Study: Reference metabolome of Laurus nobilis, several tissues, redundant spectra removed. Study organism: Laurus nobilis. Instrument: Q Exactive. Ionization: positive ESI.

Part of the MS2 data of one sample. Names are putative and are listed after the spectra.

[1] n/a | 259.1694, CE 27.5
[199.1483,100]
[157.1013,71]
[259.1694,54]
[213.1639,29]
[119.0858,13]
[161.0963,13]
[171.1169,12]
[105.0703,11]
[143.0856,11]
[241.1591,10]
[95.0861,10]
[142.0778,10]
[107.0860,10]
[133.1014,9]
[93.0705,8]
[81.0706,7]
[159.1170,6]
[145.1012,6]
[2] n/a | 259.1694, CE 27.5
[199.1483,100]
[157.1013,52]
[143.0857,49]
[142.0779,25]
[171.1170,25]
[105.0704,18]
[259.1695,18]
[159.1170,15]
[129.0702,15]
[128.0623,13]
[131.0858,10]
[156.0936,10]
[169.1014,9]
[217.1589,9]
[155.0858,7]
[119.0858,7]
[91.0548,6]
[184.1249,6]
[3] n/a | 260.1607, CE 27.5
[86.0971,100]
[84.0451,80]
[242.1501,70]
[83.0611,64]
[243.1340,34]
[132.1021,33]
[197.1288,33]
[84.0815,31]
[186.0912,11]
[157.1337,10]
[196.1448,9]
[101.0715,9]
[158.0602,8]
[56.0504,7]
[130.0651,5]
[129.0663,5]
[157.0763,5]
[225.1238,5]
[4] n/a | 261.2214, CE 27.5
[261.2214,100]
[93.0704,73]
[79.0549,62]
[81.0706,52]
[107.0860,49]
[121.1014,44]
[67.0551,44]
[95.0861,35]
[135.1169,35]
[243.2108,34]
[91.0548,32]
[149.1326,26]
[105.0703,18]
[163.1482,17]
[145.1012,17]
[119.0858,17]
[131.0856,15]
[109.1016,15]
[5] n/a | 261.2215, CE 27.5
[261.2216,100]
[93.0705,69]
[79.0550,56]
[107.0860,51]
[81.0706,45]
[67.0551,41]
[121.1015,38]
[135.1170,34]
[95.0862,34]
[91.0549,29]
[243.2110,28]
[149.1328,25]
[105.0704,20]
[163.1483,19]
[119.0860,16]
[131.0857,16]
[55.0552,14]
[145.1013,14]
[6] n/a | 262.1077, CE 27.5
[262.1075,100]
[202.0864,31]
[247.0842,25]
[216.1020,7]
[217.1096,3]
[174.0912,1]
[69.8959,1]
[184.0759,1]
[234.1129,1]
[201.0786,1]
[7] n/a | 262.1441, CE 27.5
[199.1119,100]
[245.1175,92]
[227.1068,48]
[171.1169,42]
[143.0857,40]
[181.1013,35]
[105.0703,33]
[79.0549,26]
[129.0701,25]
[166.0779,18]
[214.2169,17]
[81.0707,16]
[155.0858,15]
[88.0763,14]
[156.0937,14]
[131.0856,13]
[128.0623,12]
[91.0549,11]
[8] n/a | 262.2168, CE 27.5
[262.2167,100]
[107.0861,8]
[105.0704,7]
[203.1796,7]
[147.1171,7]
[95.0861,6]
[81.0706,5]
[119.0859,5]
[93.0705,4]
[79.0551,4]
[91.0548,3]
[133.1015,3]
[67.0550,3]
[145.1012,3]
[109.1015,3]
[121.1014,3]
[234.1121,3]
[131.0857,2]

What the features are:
1 (259.1694): Ion formula C17H23O2+; adduct and structure open.
Annotated peaks: 81.0706 = C6H9+ | 93.0705 = C7H9+ | 95.0861 = C7H11+ | 105.0703 = C8H9+ | 107.0860 = C8H11+ | 119.0858 = C9H11+ | 133.1014 = C10H13+ | 142.0778 = C11H10+• | 143.0856 = C11H11+ | 145.1012 = C11H13+ | 157.1013 = C12H13+ | 159.1170 = C12H15+ | 161.0963 = C11H13O+ (loss of C6H10O) | 171.1169 = C13H15+ (loss of C4H8O2) | 199.1483 = C15H19+ (loss of C2H4O2) | 213.1639 = C16H21+ (loss of CH2O2) | 241.1591 = C17H21O+ (loss of H2O) | 259.1694 = C17H23O2+ precursor
2 (259.1694): Ion formula C17H23O2+; adduct and structure open.
Annotated peaks: 91.0548 = C7H7+ | 105.0704 = C8H9+ | 119.0858 = C9H11+ | 128.0623 = C10H8+• | 129.0702 = C10H9+ | 131.0858 = C10H11+ | 142.0779 = C11H10+• | 143.0857 = C11H11+ | 155.0858 = C12H11+ | 156.0936 = C12H12+• | 157.1013 = C12H13+ | 159.1170 = C12H15+ | 169.1014 = C13H13+ (loss of C4H10O2) | 171.1170 = C13H15+ (loss of C4H8O2) | 199.1483 = C15H19+ (loss of C2H4O2) | 217.1589 = C15H21O+ (loss of C2H2O) | 259.1695 = C17H23O2+ precursor
3 (260.1607): C11H22N3O4+; most likely C11H21N3O4 as [M+H]+. No structure assigned. Class: Carboxylic acids and derivatives.
Annotated peaks: 56.0504 = C3H6N+ | 83.0611 = C4H7N2+ | 84.0451 = C4H6NO+ | 84.0815 = C5H10N+ | 86.0971 = C5H12N+ | 101.0715 = C4H9N2O+ | 129.0663 = C5H9N2O2+ | 130.0651 = C9H8N+ | 132.1021 = C6H14NO2+ | 157.0763 = C10H9N2+ | 157.1337 = C8H17N2O+ | 196.1448 = C10H18N3O+ (loss of CH2O2 + H2O) | 197.1288 = C10H17N2O2+ (loss of CH5NO2) | 225.1238 = C11H17N2O3+ (loss of H2O + NH3) | 242.1501 = C11H20N3O3+ (loss of H2O) | 243.1340 = C11H19N2O4+ (loss of NH3)
Structure candidates for C11H21N3O4 [M+H]+, most likely first: Gln-Ile, CCC(C)C(NC(=O)C(N)CCC(N)=O)C(=O)O, p=0.10 | Gln-Leu, CC(C)CC(NC(=O)C(N)CCC(N)=O)C(=O)O, p=0.06 | something else, p=0.84
4 (261.2214): Ion formula C18H29O+; adduct and structure open.
Annotated peaks: 67.0551 = C5H7+ | 79.0549 = C6H7+ | 81.0706 = C6H9+ | 91.0548 = C7H7+ | 93.0704 = C7H9+ | 95.0861 = C7H11+ | 105.0703 = C8H9+ | 107.0860 = C8H11+ | 109.1016 = C8H13+ | 119.0858 = C9H11+ | 121.1014 = C9H13+ | 131.0856 = C10H11+ | 135.1169 = C10H15+ | 145.1012 = C11H13+ | 149.1326 = C11H17+ | 163.1482 = C12H19+ (loss of C6H10O) | 243.2108 = C18H27+ (loss of H2O) | 261.2214 = C18H29O+ precursor
5 (261.2215): Ion formula C18H29O+; adduct and structure open.
Annotated peaks: 55.0552 = C4H7+ | 67.0551 = C5H7+ | 79.0550 = C6H7+ | 81.0706 = C6H9+ | 91.0549 = C7H7+ | 93.0705 = C7H9+ | 95.0862 = C7H11+ | 105.0704 = C8H9+ | 107.0860 = C8H11+ | 119.0860 = C9H11+ | 121.1015 = C9H13+ | 131.0857 = C10H11+ | 135.1170 = C10H15+ | 145.1013 = C11H13+ | 149.1328 = C11H17+ | 163.1483 = C12H19+ (loss of C6H10O) | 243.2110 = C18H27+ (loss of H2O) | 261.2216 = C18H29O+ precursor
6 (262.1077): C14H16NO4+; most likely C14H15NO4 as [M+H]+. No structure assigned.
Annotated peaks: 202.0864 = C12H12NO2+ (loss of C2H4O2) | 216.1020 = C13H14NO2+ (loss of CH2O2) | 247.0842 = C13H13NO4+• | 262.1075 = C14H16NO4+ precursor
7 (262.1441): Ion formula C15H20NO3+; adduct and structure open.
Annotated peaks: 79.0549 = C6H7+ | 81.0707 = C6H9+ | 91.0549 = C7H7+ | 105.0703 = C8H9+ | 128.0623 = C10H8+• | 129.0701 = C10H9+ | 131.0856 = C10H11+ | 143.0857 = C11H11+ | 155.0858 = C12H11+ | 156.0937 = C12H12+• | 166.0779 = C13H10+• | 171.1169 = C13H15+ (loss of C2H5NO3) | 181.1013 = C14H13+ (loss of CH7NO3) | 199.1119 = C14H15O+ (loss of CH5NO2) | 227.1068 = C15H15O2+ (loss of H2O + NH3) | 245.1175 = C15H17O3+ (loss of NH3)
8 (262.2168): Ion formula C17H28NO+; adduct and structure open.
Annotated peaks: 67.0550 = C5H7+ | 79.0551 = C6H7+ | 81.0706 = C6H9+ | 91.0548 = C7H7+ | 93.0705 = C7H9+ | 95.0861 = C7H11+ | 105.0704 = C8H9+ | 107.0861 = C8H11+ | 109.1015 = C8H13+ | 119.0859 = C9H11+ | 121.1014 = C9H13+ | 131.0857 = C10H11+ | 133.1015 = C10H13+ | 145.1012 = C11H13+ | 147.1171 = C11H15+ | 203.1796 = C15H23+ (loss of C2H5NO) | 262.2167 = C17H28NO+ precursor
